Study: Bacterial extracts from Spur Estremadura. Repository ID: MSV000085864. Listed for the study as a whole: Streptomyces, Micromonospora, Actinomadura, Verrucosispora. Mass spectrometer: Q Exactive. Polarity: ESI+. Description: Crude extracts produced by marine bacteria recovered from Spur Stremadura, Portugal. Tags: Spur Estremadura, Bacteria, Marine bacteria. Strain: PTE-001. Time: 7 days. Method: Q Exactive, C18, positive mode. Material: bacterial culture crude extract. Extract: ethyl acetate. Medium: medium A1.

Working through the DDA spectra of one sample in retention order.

{"title": 1, "charge_state": "1+", "precursor_mz": 441.3057, "rt_sec": 266, "productMz": [75.045,85.065,91.039,97.065,99.081,113.060,115.076,117.091,133.086,173.117,175.133,191.128,231.159,249.169,267.067,307.211,372.100,441.307], "I": [69,4,8,25,31,35,83,42,100,55,7,42,5,15,4,5,17,9], "label": ["C3H7O2+","","C3H7O3+","C6H9O+","C6H11O+","C6H9O2+","C6H11O2+","C6H13O2+","C6H13O3+","C9H17O3+","C9H19O3+","C9H19O4+","C12H23O4+","C12H25O5+","","C15H31O6+","","C21H45O9+ (precursor)"]}
Interpretation: C21H45O9+; most likely C21H44O9 as [M+H]+. No structure assigned. (p = 0.98)

{"title": 2, "charge_state": "1+", "precursor_mz": 214.1437, "rt_sec": 269, "productMz": [85.065,91.055,93.070,97.065,97.101,101.024,107.086,109.101,119.085,121.065,123.117,133.101,137.096,151.111,161.096,169.122,179.106,197.117], "I": [5,5,42,4,10,15,12,15,7,7,6,46,14,58,22,8,46,100], "label": ["C5H9O+","C7H7+","C7H9+","C6H9O+","C7H13+","C4H5O3+","C8H11+","C8H13+","C9H11+ (loss of C2H9NO3)","C8H9O+ (loss of C3H11NO2)","C9H15+ (loss of C2H5NO3)","C10H13+ (loss of CH7NO3)","C9H13O+ (loss of C2H7NO2)","C10H15O+ (loss of CH5NO2)","C11H13O+ (loss of 2 H2O + NH3)","C10H17O2+ (loss of CH3NO)","C11H15O2+ (loss of H2O + NH3)","C11H17O3+ (loss of NH3)"]}
Interpretation: C11H20NO3+; most likely C11H16O3 as [M+NH4]+. No structure assigned. (p = 0.96)

{"title": 3, "charge_state": "1+", "precursor_mz": 371.2079, "rt_sec": 270, "productMz": [215.142,228.149,229.157,242.165,353.195,354.204,371.207], "I": [31,61,5,8,5,15,100], "label": ["C13H17N3+•","C14H18N3+","","C15H20N3+","","C20H26N4O2+•","C20H27N4O3+ (precursor)"]}
Interpretation: Formula only (level 4): C20H26N4O3, [M+H]+.

{"title": 4, "charge_state": "1+", "precursor_mz": 620.4220, "rt_sec": 271, "productMz": [87.045,88.076,89.060,101.060,103.076,117.091,131.071,133.086,139.015,147.102,175.096,177.112,177.127,306.681,306.710,404.377,620.422], "I": [25,12,100,5,4,2,3,66,4,2,2,19,3,3,2,2,3], "label": ["C4H7O2+","","C4H9O2+","C5H9O2+","C5H11O2+","","","C6H13O3+","","","","C8H17O4+","","","","","C28H62NO13+ (precursor)"]}
Interpretation: C28H62NO13+; most likely C28H58O13 as [M+NH4]+. No structure assigned. Likely class: Organooxygen compounds. (p = 0.94)

{"title": 5, "charge_state": "1+", "precursor_mz": 664.4496, "rt_sec": 273, "productMz": [87.045,89.060,101.060,103.076,107.071,114.091,117.091,131.070,132.102,133.086,147.102,175.096,177.112,191.129,221.138,283.175], "I": [21,100,4,4,2,2,2,5,9,72,6,4,21,2,3,2], "label": ["C4H7O2+","C4H9O2+","C5H9O2+","","","","","C6H11O3+","","C6H13O3+","C7H15O3+","C8H15O4+","C8H17O4+","","",""]}
Interpretation: C30H66NO14+; most likely C30H62O14 as [M+NH4]+. No structure assigned. Likely class: Organooxygen compounds. (p = 0.96)
